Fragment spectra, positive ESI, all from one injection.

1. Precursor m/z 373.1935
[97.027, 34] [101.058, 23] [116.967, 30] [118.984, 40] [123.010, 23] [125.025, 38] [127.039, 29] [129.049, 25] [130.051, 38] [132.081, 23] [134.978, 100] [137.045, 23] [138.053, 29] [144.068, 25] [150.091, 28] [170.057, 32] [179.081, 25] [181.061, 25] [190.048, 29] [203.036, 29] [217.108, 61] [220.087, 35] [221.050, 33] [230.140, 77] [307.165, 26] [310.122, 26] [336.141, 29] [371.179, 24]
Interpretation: The ion is C17H29N2O7+. This ion alone may not settle the call. Elutes at 121 s.
Assigned peaks: 97.027 C5H5O2+; 101.058 C5H9O2+; 127.039 C6H7O3+; 132.081 C9H10N+; 137.045 C4H9O5+; 138.053 C7H8NO2+; 150.091 C9H12NO+; 179.081 C9H11N2O2+; 181.061 C8H9N2O3+; 190.048 C10H8NO3+; 217.108 C10H17O5+; 307.165 C16H23N2O4+ (loss of CH6O3)

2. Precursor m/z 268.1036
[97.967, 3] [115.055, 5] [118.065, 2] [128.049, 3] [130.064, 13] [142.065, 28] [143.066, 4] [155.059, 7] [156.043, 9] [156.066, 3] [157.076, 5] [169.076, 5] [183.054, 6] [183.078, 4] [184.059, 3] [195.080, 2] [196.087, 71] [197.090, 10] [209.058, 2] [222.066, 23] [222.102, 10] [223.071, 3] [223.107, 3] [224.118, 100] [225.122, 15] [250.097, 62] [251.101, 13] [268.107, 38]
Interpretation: Ion C15H14N3O2+, likely [M+H]+ of C15H13N3O2; structure open. Elutes at 215 s.
Assigned peaks: 115.055 C9H7+; 130.064 C9H8N+; 142.065 C10H8N+; 155.059 C10H7N2+; 156.043 C10H6NO+; 157.076 C10H9N2+; 169.076 C11H9N2+ (loss of C4H5NO2); 183.054 C11H7N2O+ (loss of C4H7NO); 196.087 C12H10N3+ (loss of C3H4O2); 222.102 C14H12N3+ (loss of CH2O2); 224.118 C14H14N3+ (loss of CO2); 250.097 C15H12N3O+ (loss of H2O); 268.107 C15H14N3O2+ precursor
Chance of each structure for C15H13N3O2 [M+H]+: 0.13 O=C(O)c1c(-c2c[nH]c3ccccc23)nc2n1CCC2 (in silico); 0.87 other

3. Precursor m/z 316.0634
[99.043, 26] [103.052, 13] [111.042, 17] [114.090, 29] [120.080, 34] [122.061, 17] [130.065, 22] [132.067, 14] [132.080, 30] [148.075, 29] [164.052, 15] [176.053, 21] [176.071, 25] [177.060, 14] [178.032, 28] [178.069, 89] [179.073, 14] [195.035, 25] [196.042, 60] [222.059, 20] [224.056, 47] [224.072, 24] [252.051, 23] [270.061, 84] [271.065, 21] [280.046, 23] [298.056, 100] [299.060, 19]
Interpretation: Best formula C12H13NO9 as [M+H]+; not identified further. Elutes at 300 s.
Assigned peaks: 99.043 C5H7O2+; 103.052 C8H7+; 111.042 C6H7O2+; 120.080 C8H10N+; 122.061 C7H8NO+; 130.065 C9H8N+; 132.067 C5H10NO3+; 132.080 C9H10N+; 148.075 C9H10NO+; 176.053 C6H10NO5+; 176.071 C10H10NO2+; 178.032 C5H8NO6+; 196.042 C5H10NO7+; 224.056 C10H10NO5+ (loss of C2H4O4); 252.051 C11H10NO6+ (loss of CH2O2 + H2O); 270.061 C11H12NO7+ (loss of CH2O2); 280.046 C12H10NO7+ (loss of 2 H2O); 298.056 C12H12NO8+ (loss of H2O)

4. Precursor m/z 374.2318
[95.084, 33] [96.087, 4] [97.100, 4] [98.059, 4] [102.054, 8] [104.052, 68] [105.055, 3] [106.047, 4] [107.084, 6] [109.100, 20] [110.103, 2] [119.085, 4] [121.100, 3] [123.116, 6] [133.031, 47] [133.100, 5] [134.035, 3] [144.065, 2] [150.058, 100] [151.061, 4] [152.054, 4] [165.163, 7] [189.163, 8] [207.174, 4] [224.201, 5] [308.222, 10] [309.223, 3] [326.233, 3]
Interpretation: Level 3: related to the [M+H]+ ion of 3-hydroxytetradecanoyl cysteine, CCCCCCCCCCCC(O)CC(=O)NC(CS)C(=O)O, with +C2H2 (+26.0157 Da). Likely C19H35NO4S, observed as [M+H]+. Likely change: C2H2 more (two carbons and a double bond). The formula is firmer than the structure. Elutes at 588 s.
Assigned peaks: 95.084 C7H11+; 97.100 C7H13+; 98.059 C5H8NO+; 102.054 C4H8NO2+; 104.052 C4H10NS+; 107.084 C8H11+; 109.100 C8H13+; 119.085 C9H11+; 121.100 C9H13+; 123.116 C9H15+; 133.031 C5H9O2S+; 133.100 C10H13+; 144.065 C6H10NO3+; 150.058 C5H12NO2S+; 189.163 C14H21+; 207.174 C14H23O+; 224.201 C14H26NO+; 326.233 C18H32NO4+ (loss of CH4S)

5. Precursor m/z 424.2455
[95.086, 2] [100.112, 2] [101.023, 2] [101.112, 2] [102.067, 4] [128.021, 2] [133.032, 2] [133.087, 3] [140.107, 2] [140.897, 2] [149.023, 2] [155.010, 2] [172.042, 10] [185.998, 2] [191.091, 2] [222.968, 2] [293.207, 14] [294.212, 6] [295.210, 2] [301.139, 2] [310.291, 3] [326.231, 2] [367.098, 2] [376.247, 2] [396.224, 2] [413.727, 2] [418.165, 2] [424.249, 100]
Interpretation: Ion C21H39NNaO4S+, likely [M+Na]+ of C21H39NO4S; structure open. Likely class: Carboxylic acids and derivatives. This ion alone may not settle the call. Elutes at 652 s.
Assigned peaks: 95.086 C7H11+; 100.112 C6H14N+; 101.023 C4H5O3+; 133.032 C5H9O2S+; 140.107 C8H14NO+; 149.023 C8H5O3+; 172.042 C7H10NO2S+; 424.249 C21H39NNaO4S+ precursor

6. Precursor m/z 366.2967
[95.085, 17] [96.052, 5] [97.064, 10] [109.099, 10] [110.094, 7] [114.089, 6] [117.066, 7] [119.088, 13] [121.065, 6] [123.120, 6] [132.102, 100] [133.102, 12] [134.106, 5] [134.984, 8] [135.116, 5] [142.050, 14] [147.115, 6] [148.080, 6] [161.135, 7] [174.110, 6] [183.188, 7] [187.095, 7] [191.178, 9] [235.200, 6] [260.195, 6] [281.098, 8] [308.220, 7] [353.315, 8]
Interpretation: The ion is C22H40NO3+. Likely class: Carboxylic acids and derivatives. Elutes at 679 s.
Assigned peaks: 95.085 C7H11+; 97.064 C6H9O+; 109.099 C8H13+; 114.089 C6H12NO+; 121.065 C8H9O+; 132.102 C6H14NO2+; 133.102 C10H13+; 135.116 C10H15+; 142.050 C6H8NO3+; 147.115 C11H15+; 174.110 C8H16NO3+; 191.178 C14H23+; 308.220 C18H30NO3+ (loss of C4H10)

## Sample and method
Organism: Photorhabdus or Xenorhabdus
Mass spectrometer: impact
Preparation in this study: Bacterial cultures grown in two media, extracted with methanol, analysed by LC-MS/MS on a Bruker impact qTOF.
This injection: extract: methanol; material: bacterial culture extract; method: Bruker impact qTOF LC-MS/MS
Study: PhotoXeno Thai screen
